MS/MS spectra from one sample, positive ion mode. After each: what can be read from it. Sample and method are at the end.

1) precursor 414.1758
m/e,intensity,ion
89.0602,216,C4H9O2+
213.0916,182,C14H13O2+
215.1069,170,C14H15O2+
217.0862,162,C13H13O3+
227.1072,219,C15H15O2+
229.1223,211,C15H17O2+
231.1015,174,C14H15O3+
241.0864,159,
241.1225,171,C16H17O2+
245.1172,227,C15H17O3+
255.1016,214,C16H15O3+
257.1174,154,C16H17O3+
259.0969,235,
273.1123,343,C16H17O4+
278.8653,187,
283.0966,178,C17H15O4+
287.1278,314,C17H19O4+
291.1232,207,C16H19O5+
301.1074,315,C17H17O5+
305.1025,164,C16H17O6+
305.1385,185,C17H21O5+
315.1230,394,C18H19O5+ (CH9NO4 lost)
319.1179,356,C17H19O6+ (C2H9NO3 lost)
329.1019,165,C18H17O6+ (CH11NO3 lost)
333.1334,537,C18H21O6+ (CH7NO3 lost)
337.1291,219,C17H21O7+ (C2H7NO2 lost)
343.1176,196,C19H19O6+ (H9NO3 lost)
347.1130,333,C18H19O7+ (CH9NO2 lost)
351.1443,395,C18H23O7+ (CH5NO2 lost)
361.1281,581,C19H21O7+ (2 H2O + NH3 lost)
361.1658,236,
365.1242,297,C18H21O8+ (CH7NO lost)
379.1387,1000,C19H23O8+ (H2O + NH3 lost)
379.1768,176,
397.1509,567,C19H25O9+ (NH3 lost)
414.1701,262,
What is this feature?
Ion C19H28NO9+, likely [M+NH4]+ of C19H24O9; structure open. Retention time: 4.5 min.

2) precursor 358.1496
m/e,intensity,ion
81.0706,210,C6H9+
119.0859,183,C9H11+
145.1012,191,C11H13+
147.0807,193,C10H11O+
159.0802,178,C11H11O+
161.0963,203,C11H13O+
171.1493,315,
173.0960,216,C12H13O+
188.1759,328,
189.0911,230,C12H13O2+
203.1068,219,C13H15O2+
217.0864,383,C13H13O3+
217.1219,212,
219.1017,206,C13H15O3+
231.1013,308,
235.0964,334,C13H15O4+
245.0808,222,C14H13O4+
245.1167,209,
249.1120,307,C14H17O4+
259.0976,204,C15H15O4+ (CH9NO4 lost)
259.1320,220,
263.0916,410,C14H15O5+ (C2H9NO3 lost)
263.1281,191,C15H19O4+ (CH5NO4 lost)
277.1084,650,C15H17O5+ (CH7NO3 lost)
277.1443,337,
281.1034,299,C14H17O6+ (C2H7NO2 lost)
291.0876,243,C15H15O6+ (CH9NO2 lost)
295.1189,634,C15H19O6+ (CH5NO2 lost)
305.1030,480,C16H17O6+ (2 H2O + NH3 lost)
305.1393,431,
309.0983,352,C15H17O7+ (CH7NO lost)
323.1139,1000,C16H19O7+ (H2O + NH3 lost)
323.1503,618,
326.1244,212,C15H20NO7+ (CH4O lost)
341.1247,645,C16H21O8+ (NH3 lost)
341.1604,298,
Which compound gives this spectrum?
Ion formula C16H24NO8+; adduct and structure open. Retention time: 4.5 min.

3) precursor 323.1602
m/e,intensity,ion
84.0450,184,C4H6NO+
120.0811,1000,C8H10N+
121.0650,77,C8H9O+
131.0493,38,
144.0656,69,C6H10NO3+
163.0753,56,C10H11O2+
180.1020,550,C10H14NO2+
186.0915,39,
246.1127,67,C14H16NO3+ (C2H7NO2 lost)
263.1377,35,
291.0970,32,
291.1336,88,C15H19N2O4+ (CH4O lost)
305.1455,39,
306.1333,75,C16H20NO5+ (NH3 lost)
323.1594,168,precursor
Best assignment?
Ion C16H23N2O5+, likely [M+H]+ of C16H22N2O5; structure open. Retention time: 4.5 min.
Structure candidates for C16H22N2O5 [M+H]+, most likely first: COC(=O)C(N)CCC(=O)NC(Cc1ccccc1)C(=O)OC (in silico), p=0.19 | other, p=0.81

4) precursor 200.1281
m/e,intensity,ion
81.0705,142,C6H9+
86.0606,83,C4H8NO+
98.0605,360,C5H8NO+
99.0809,66,C6H11O+
109.0651,124,C7H9O+ (C3H9NO2 lost)
126.0915,151,C7H12NO+ (C3H6O2 lost)
140.1070,654,C8H14NO+ (C2H4O2 lost)
141.0910,163,C8H13O2+ (C2H5NO lost)
168.1020,1000,C9H14NO2+ (CH4O lost)
200.1281,66,precursor
Best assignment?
Ion formula C10H18NO3+; adduct and structure open. Retention time: 4.5 min.

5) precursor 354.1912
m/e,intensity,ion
94.0657,156,C6H8N+
95.0861,84,C7H11+
102.0554,149,C4H8NO2+
140.0706,43,C7H10NO2+
145.1012,59,C11H13+
154.0866,67,C8H12NO2+
157.1013,41,C12H13+
173.0963,46,C12H13O+
180.1019,70,C10H14NO2+
187.1116,40,
195.1266,41,
216.1383,75,C14H18NO+
220.1331,65,C13H18NO2+
234.1490,81,C14H20NO2+
244.1327,38,
262.1074,46,
273.1122,52,C16H17O4+ (C2H11NO2 lost)
276.1239,53,C15H18NO4+ (C3H10O2 lost)
276.1597,42,C16H22NO3+ (C2H6O3 lost)
290.1035,55,
290.1404,40,C16H20NO4+ (C2H8O2 lost)
291.1230,74,C16H19O5+ (C2H9NO lost)
294.1362,55,
294.1700,1000,C16H24NO4+ (C2H4O2 lost)
301.1069,38,
301.1433,44,C18H21O4+ (2 H2O + NH3 lost)
304.1187,43,
319.1177,126,
319.1548,66,C18H23O5+ (H2O + NH3 lost)
322.1293,108,
336.1082,39,
336.1451,89,
336.1805,68,C18H26NO5+ (H2O lost)
337.1293,115,
337.1662,52,C18H25O6+ (NH3 lost)
354.1912,904,precursor
Annotation?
Ion formula probably C18H28NO6+. Retention time: 4.5 min.

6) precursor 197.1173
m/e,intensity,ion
91.0547,73,C7H7+
93.0704,130,C7H9+
95.0496,48,C6H7O+
105.0703,93,C8H9+ (C3H8O3 lost)
107.0859,437,C8H11+ (C3H6O3 lost)
109.0652,44,C7H9O+ (C4H8O2 lost)
109.1015,45,C8H13+ (C3H4O3 lost)
119.0857,57,C9H11+ (C2H6O3 lost)
121.0650,46,C8H9O+ (C3H8O2 lost)
133.1013,439,C10H13+ (CH2O2 + H2O lost)
135.1169,556,C10H15+ (CH2O3 lost)
137.0598,68,C8H9O2+ (C3H8O lost)
137.0960,56,C9H13O+ (C2H4O2 lost)
151.1117,63,C10H15O+ (CH2O2 lost)
161.0961,337,C11H13O+ (2 H2O lost)
179.1066,1000,C11H15O2+ (H2O lost)
197.1172,685,precursor
What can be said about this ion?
[M+H]+ of Loliolide (C11H16O3); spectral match. OC1CC(C)(C)C2=CC(=O)OC2(C)C1. Retention time: 4.5 min.

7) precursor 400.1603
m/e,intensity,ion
173.0962,231,C12H13O+
187.1121,180,C13H15O+
189.0909,201,C12H13O2+
203.1072,182,C13H15O2+
213.0915,226,C14H13O2+
215.1068,261,C14H15O2+
217.0864,211,C13H13O3+
231.1017,268,C14H15O3+
241.1228,187,C16H17O2+
245.0811,190,
245.1173,206,C15H17O3+
259.0970,284,C15H15O4+
259.1331,203,C16H19O3+
273.1125,314,C16H17O4+
277.1079,266,C15H17O5+
287.0919,277,C16H15O5+
287.1279,215,C17H19O4+
291.1234,287,C16H19O5+
301.1074,302,C17H17O5+ (CH9NO4 lost)
301.1439,292,
305.1025,403,C16H17O6+ (C2H9NO3 lost)
305.1389,183,C17H21O5+ (CH5NO4 lost)
319.1179,586,C17H19O6+ (CH7NO3 lost)
319.1546,344,
323.1136,275,C16H19O7+ (C2H7NO2 lost)
329.1390,256,
333.0971,302,C17H17O7+ (CH9NO2 lost)
337.1286,529,C17H21O7+ (CH5NO2 lost)
337.1652,182,
347.1125,517,C18H19O7+ (2 H2O + NH3 lost)
347.1497,439,
351.1089,313,C17H19O8+ (CH7NO lost)
365.1231,1000,C18H21O8+ (H2O + NH3 lost)
365.1608,573,
383.1339,550,C18H23O9+ (NH3 lost)
383.1716,243,
Identity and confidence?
Ion C18H26NO9+, likely [M+NH4]+ of C18H22O9; structure open. Retention time: 4.5 min.

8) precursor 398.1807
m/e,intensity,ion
157.1011,160,C12H13+
169.0497,669,C8H9O4+
211.1116,160,C15H15O+
215.1072,249,C14H15O2+
229.1222,223,C15H17O2+
231.1011,159,
243.1017,231,
257.1175,233,C16H17O3+
271.1335,236,C17H19O3+
275.1284,209,C16H19O4+
285.1124,241,C17H17O4+
289.1080,162,C16H17O5+
289.1436,219,C17H21O4+
299.1279,328,C18H19O4+ (CH9NO4 lost)
303.0867,163,C16H15O6+ (C3H13NO2 lost)
303.1233,324,C17H19O5+ (C2H9NO3 lost)
317.1014,201,
317.1385,586,C18H21O5+ (CH7NO3 lost)
320.1142,204,C16H18NO6+ (C3H10O2 lost)
321.1351,193,C17H21O6+ (C2H7NO2 lost)
327.1225,161,C19H19O5+ (H9NO3 lost)
331.1176,207,C18H19O6+ (CH9NO2 lost)
335.1123,265,C17H19O7+ (C2H9NO lost)
335.1494,388,C18H23O6+ (CH5NO2 lost)
345.0966,189,
345.1337,546,C19H21O6+ (2 H2O + NH3 lost)
348.1066,215,
349.1317,225,
363.1064,419,
363.1445,1000,C19H23O7+ (H2O + NH3 lost)
366.1184,259,
380.1286,292,
380.1784,158,
381.1175,274,
381.1555,746,C19H25O8+ (NH3 lost)
398.1760,361,
Annotation?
Ion formula C19H28NO8+; adduct and structure open. Retention time: 4.5 min.

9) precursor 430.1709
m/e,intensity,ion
87.0447,316,C4H7O2+
173.0961,193,C12H13O+
215.1065,214,C14H15O2+
231.1013,214,C14H15O3+
243.1014,267,
245.1164,192,
247.0967,233,C14H15O4+
257.0803,225,
257.1179,248,C16H17O3+
261.1128,253,C15H17O4+
271.0971,269,C16H15O4+
273.1125,205,C16H17O4+
275.0921,201,
275.1281,198,C16H19O4+
285.1126,215,C17H17O4+
289.1076,404,C16H17O5+
303.1234,329,C17H19O5+
307.1181,254,C16H19O6+
317.1022,468,C17H17O6+
317.1388,271,C18H21O5+
321.1336,232,C17H21O6+
331.1175,352,C18H19O6+ (CH9NO4 lost)
331.1544,279,
335.1128,577,C17H19O7+ (C2H9NO3 lost)
345.0970,239,C18H17O7+ (CH11NO3 lost)
349.1284,629,C18H21O7+ (CH7NO3 lost)
349.1660,224,
353.1234,260,C17H21O8+ (C2H7NO2 lost)
363.1079,457,C18H19O8+ (CH9NO2 lost)
367.1390,465,C18H23O8+ (CH5NO2 lost)
377.1226,574,
377.1610,405,
381.1161,383,
395.1341,1000,C19H23O9+ (H2O + NH3 lost)
395.1719,288,
413.1414,457,
Identity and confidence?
Ion C19H28NO10+, likely [M+NH4]+ of C19H24O10; structure open. Retention time: 4.5 min.

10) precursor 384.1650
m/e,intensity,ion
157.1011,141,C12H13+
173.0959,142,C12H13O+
199.1121,134,C14H15O+
201.0908,160,C13H13O2+
203.1064,132,C13H15O2+
211.0587,146,
215.1070,217,C14H15O2+
229.0864,154,
229.1220,201,
243.1041,234,
246.1114,144,
257.1172,230,C16H17O3+
259.1334,158,C16H19O3+
261.1119,242,C15H17O4+
271.0967,193,C16H15O4+
275.1283,232,C16H19O4+
285.1127,216,C17H17O4+ (CH9NO4 lost)
285.1488,134,
289.1081,275,C16H17O5+ (C2H9NO3 lost)
303.1233,549,C17H19O5+ (CH7NO3 lost)
303.1590,186,
306.1360,152,
307.1195,188,C16H19O6+ (C2H7NO2 lost)
317.1026,177,C17H17O6+ (CH9NO2 lost)
321.1340,498,C17H21O6+ (CH5NO2 lost)
331.1176,431,C18H19O6+ (2 H2O + NH3 lost)
331.1547,308,
334.1308,186,C17H20NO6+ (CH6O2 lost)
335.1158,186,
349.1285,1000,C18H21O7+ (H2O + NH3 lost)
349.1660,342,
352.1405,230,C17H22NO7+ (CH4O lost)
366.1569,230,C18H24NO7+ (H2O lost)
367.1397,729,C18H23O8+ (NH3 lost)
367.1766,202,
384.1670,317,precursor
Annotation?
Ion formula C18H26NO8+; adduct and structure open. Retention time: 4.5 min.

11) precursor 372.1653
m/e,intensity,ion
119.0856,129,C9H11+
157.1010,125,C12H13+
161.0961,133,C11H13O+
173.0961,142,C12H13O+
175.1113,146,C12H15O+
177.0910,134,C11H13O2+
189.0909,189,C12H13O2+
199.1089,214,
203.1071,183,C13H15O2+
213.0913,152,C14H13O2+
215.1066,126,C14H15O2+
217.0862,167,
217.1219,127,
227.1062,127,
231.1017,281,C14H15O3+
233.1174,161,C14H17O3+
243.1700,161,
245.1169,259,
249.1122,222,C14H17O4+
259.0968,282,C15H15O4+
263.1273,230,
273.1127,288,C16H17O4+ (CH9NO4 lost)
273.1484,160,
277.1077,418,C15H17O5+ (C2H9NO3 lost)
291.1232,540,C16H19O5+ (CH7NO3 lost)
291.1589,148,
295.1185,201,C15H19O6+ (C2H7NO2 lost)
301.1074,153,C17H17O5+ (H9NO3 lost)
305.1026,284,C16H17O6+ (CH9NO2 lost)
309.1338,484,C16H21O6+ (CH5NO2 lost)
319.1180,518,C17H19O6+ (2 H2O + NH3 lost)
319.1543,221,
323.1133,291,C16H19O7+ (CH7NO lost)
337.1286,1000,C17H21O7+ (H2O + NH3 lost)
337.1650,219,
355.1386,674,C17H23O8+ (NH3 lost)
Annotation?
Ion formula C17H26NO8+; adduct and structure open. Retention time: 4.6 min.

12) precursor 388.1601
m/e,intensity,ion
86.0970,355,
161.0964,191,C11H13O+
177.0907,216,C11H13O2+
189.0908,229,C12H13O2+
201.0912,230,C13H13O2+
203.1069,236,C13H15O2+
205.0859,275,C12H13O3+
219.1013,271,C13H15O3+
229.0866,231,C14H13O3+
231.1016,236,C14H15O3+
233.0808,285,
233.1168,217,
247.0963,424,C14H15O4+
261.1126,287,C15H17O4+
265.1076,298,C14H17O5+
275.0919,411,C15H15O5+
275.1277,203,C16H19O4+
279.1228,239,C15H19O5+
289.1075,250,C16H17O5+ (CH9NO4 lost)
289.1437,218,
293.1026,579,C15H17O6+ (C2H9NO3 lost)
293.1383,186,C16H21O5+ (CH5NO4 lost)
303.0865,212,C16H15O6+ (CH11NO3 lost)
307.1179,634,C16H19O6+ (CH7NO3 lost)
307.1541,234,
311.1129,375,C15H19O7+ (C2H7NO2 lost)
317.1388,225,
321.0973,368,C16H17O7+ (CH9NO2 lost)
321.1333,191,
325.1276,659,
335.1125,525,C17H19O7+ (2 H2O + NH3 lost)
335.1495,405,
339.1080,402,C16H19O8+ (CH7NO lost)
353.1233,1000,C17H21O8+ (H2O + NH3 lost)
353.1609,349,
371.1305,436,
Annotation?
Ion formula C17H26NO9+; adduct and structure open. Retention time: 4.6 min.

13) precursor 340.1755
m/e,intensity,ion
80.0501,259,C5H6N+
88.0399,433,C3H6NO2+
94.0657,45,C6H8N+
95.0860,235,C7H11+
102.0554,93,C4H8NO2+
119.0858,79,C9H11+
126.0552,43,C6H8NO2+
133.1012,60,C10H13+
140.0706,134,C7H10NO2+
145.1012,74,C11H13+
146.0963,48,C10H12N+
152.0706,57,C8H10NO2+
157.1012,74,C12H13+
161.0961,124,C11H13O+
166.0863,123,C9H12NO2+
173.0962,55,C12H13O+
174.1277,72,C12H16N+
175.1118,111,C12H15O+
177.0910,49,C11H13O2+
185.0960,41,C13H13O+
191.1066,50,C12H15O2+
202.1226,245,C13H16NO+
203.1067,120,C13H15O2+
205.1224,86,C13H17O2+
206.1174,56,C12H16NO2+
207.1388,48,C13H19O2+
220.1331,113,C13H18NO2+
230.1175,97,C14H16NO2+
234.1487,100,C14H20NO2+
248.1281,95,C14H18NO3+ (C3H8O3 lost)
262.1436,181,C15H20NO3+ (C2H6O3 lost)
280.1542,827,C15H22NO4+ (C2H4O2 lost)
294.1695,63,
308.1495,44,C16H22NO5+ (CH4O lost)
322.1649,57,C17H24NO5+ (H2O lost)
340.1755,1000,precursor
What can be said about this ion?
Ion C17H26NO6+, likely [M+H]+ of C17H25NO6; structure open. Retention time: 4.6 min.

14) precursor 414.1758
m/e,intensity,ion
173.0959,153,C12H13O+
213.0918,181,C14H13O2+
215.1068,186,C14H15O2+
227.1070,205,C15H15O2+
229.1224,172,C15H17O2+
231.1016,202,C14H15O3+
241.0858,151,
245.1172,196,C15H17O3+
255.1014,192,C16H15O3+
257.1176,153,C16H17O3+
259.0970,245,
269.1178,157,C17H17O3+
273.1126,354,C16H17O4+
287.1282,284,C17H19O4+
291.1233,211,C16H19O5+
301.1072,341,C17H17O5+
305.1386,203,C17H21O5+
315.1232,334,C18H19O5+ (CH9NO4 lost)
315.1595,157,
319.1182,376,C17H19O6+ (C2H9NO3 lost)
329.1024,176,C18H17O6+ (CH11NO3 lost)
333.0973,157,C17H17O7+ (C2H11NO2 lost)
333.1337,593,C18H21O6+ (CH7NO3 lost)
337.1297,226,C17H21O7+ (C2H7NO2 lost)
343.1176,170,C19H19O6+ (H9NO3 lost)
347.1133,318,C18H19O7+ (CH9NO2 lost)
351.1068,159,
351.1444,459,C18H23O7+ (CH5NO2 lost)
361.1285,572,C19H21O7+ (2 H2O + NH3 lost)
361.1658,244,
365.1234,271,C18H21O8+ (CH7NO lost)
379.1007,174,
379.1390,1000,C19H23O8+ (H2O + NH3 lost)
379.1772,186,
397.1508,482,C19H25O9+ (NH3 lost)
414.1704,230,
What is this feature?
Ion C19H28NO9+, likely [M+NH4]+ of C19H24O9; structure open. Retention time: 4.6 min.

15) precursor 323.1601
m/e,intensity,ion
84.0450,183,
120.0810,1000,C8H10N+
121.0650,74,C8H9O+
131.0493,46,C9H7O+
144.0655,63,C6H10NO3+
163.0753,49,C10H11O2+
180.1019,545,C10H14NO2+
186.0913,44,
246.1125,58,
291.1330,31,
306.1334,62,
323.1582,66,precursor
What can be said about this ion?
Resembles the [M+H]+ spectrum of 3-amino-4-((1-methoxy-1-oxo-3-phenylpropan-2-yl)amino)-2-oxobutanoic acid pentanoyl chloride (CCCCC(=O)NC(CNC(Cc1ccccc1)C(=O)OC)C(=O)C(=O)O, m/z 379.1864); the precursor differs by -C3H4O. Formula C16H22N2O5, [M+H]+. The scaffold is a hypothesis. Retention time: 4.6 min.

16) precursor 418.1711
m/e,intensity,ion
86.0970,146,
100.0762,1000,
146.1176,152,
173.0959,187,C12H13O+
175.0750,177,C11H11O2+
189.0907,152,C12H13O2+
203.1066,174,C13H15O2+
217.0858,238,C13H13O3+
219.1016,151,C13H15O3+
221.0804,143,
230.1864,697,
231.1015,187,
245.0810,203,
245.1169,150,C15H17O3+
249.1116,147,
259.0970,233,C15H15O4+
263.0920,195,
277.1077,343,C15H17O5+
287.0919,188,C16H15O5+
291.0868,196,C15H15O6+
291.1230,232,C16H19O5+
295.1183,150,C15H19O6+
305.1025,372,C16H17O6+
319.1182,249,C17H19O6+ (CH9NO4 lost)
323.1124,463,C16H19O7+ (C2H9NO3 lost)
333.0970,189,C17H17O7+ (CH11NO3 lost)
337.1282,433,C17H21O7+ (CH7NO3 lost)
341.1230,159,C16H21O8+ (C2H7NO2 lost)
347.1155,149,
351.1081,365,C17H19O8+ (CH9NO2 lost)
355.1384,331,C17H23O8+ (CH5NO2 lost)
365.1229,385,C18H21O8+ (2 H2O + NH3 lost)
365.1604,205,
369.1159,278,
382.3065,345,
383.1311,510,
Which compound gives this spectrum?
Ion formula C18H28NO10+; adduct and structure open. Retention time: 4.6 min.

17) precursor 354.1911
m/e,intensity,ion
94.0657,126,C6H8N+
95.0860,153,C7H11+
102.0554,253,C4H8NO2+
119.0858,49,C9H11+
140.0706,56,C7H10NO2+
145.1013,46,C11H13+
154.0863,53,C8H12NO2+
166.0859,37,C9H12NO2+
173.0960,45,C12H13O+
180.1019,39,C10H14NO2+
187.1120,38,C13H15O+
206.1173,37,C12H16NO2+
216.1381,74,C14H18NO+
230.1172,37,
231.1018,47,
234.1488,53,C14H20NO2+
248.1278,48,
262.1072,47,
273.1118,41,C16H17O4+ (C2H11NO2 lost)
276.1235,63,C15H18NO4+ (C3H10O2 lost)
280.1543,64,C15H22NO4+ (C3H6O2 lost)
291.1226,64,C16H19O5+ (C2H9NO lost)
294.1361,47,
294.1699,792,C16H24NO4+ (C2H4O2 lost)
301.1432,39,C18H21O4+ (2 H2O + NH3 lost)
304.1185,44,
308.1495,38,C16H22NO5+ (C2H6O lost)
319.1176,86,
319.1541,55,C18H23O5+ (H2O + NH3 lost)
322.1283,103,
322.1649,43,C17H24NO5+ (CH4O lost)
336.1443,99,
336.1810,41,C18H26NO5+ (H2O lost)
337.1286,120,
337.1656,55,C18H25O6+ (NH3 lost)
354.1910,1000,precursor
Which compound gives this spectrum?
Ion formula probably C18H28NO6+. Retention time: 4.6 min.

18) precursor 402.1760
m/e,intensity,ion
159.0806,197,C11H11O+
201.0913,220,C13H13O2+
205.0862,229,C12H13O3+
215.1074,245,C14H15O2+
217.1217,220,
219.1012,217,
229.0861,249,
233.0806,196,
233.1170,233,C14H17O3+
243.1018,258,C15H15O3+
247.0968,281,
257.1174,188,C16H17O3+
261.1125,416,C15H17O4+
271.0968,205,C16H15O4+
275.0920,252,C15H15O5+
275.1283,232,C16H19O4+
279.1235,208,C15H19O5+
289.1075,542,C16H17O5+
293.1022,229,C15H17O6+
293.1384,230,C16H21O5+
303.1232,402,C17H19O5+ (CH9NO4 lost)
307.1179,626,C16H19O6+ (C2H9NO3 lost)
317.1020,279,C17H17O6+ (CH11NO3 lost)
321.0970,220,C16H17O7+ (C2H11NO2 lost)
321.1336,633,C17H21O6+ (CH7NO3 lost)
325.1285,248,C16H21O7+ (C2H7NO2 lost)
331.1177,199,C18H19O6+ (H9NO3 lost)
335.1129,451,C17H19O7+ (CH9NO2 lost)
339.1079,225,C16H19O8+ (C2H9NO lost)
339.1441,368,C17H23O7+ (CH5NO2 lost)
349.1283,655,C18H21O7+ (2 H2O + NH3 lost)
349.1653,190,
353.1237,333,C17H21O8+ (CH7NO lost)
367.1005,234,
367.1390,1000,C18H23O8+ (H2O + NH3 lost)
385.1495,423,C18H25O9+ (NH3 lost)
Best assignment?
Ion C18H28NO9+, likely [M+NH4]+ of C18H24O9; structure open. Retention time: 4.6 min.

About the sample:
Source given for the study: environmental samples
MS platform: Q Exactive
Preparation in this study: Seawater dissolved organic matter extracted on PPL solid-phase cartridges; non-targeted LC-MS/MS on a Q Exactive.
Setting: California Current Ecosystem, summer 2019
Extract: PPL solid-phase extraction
Material: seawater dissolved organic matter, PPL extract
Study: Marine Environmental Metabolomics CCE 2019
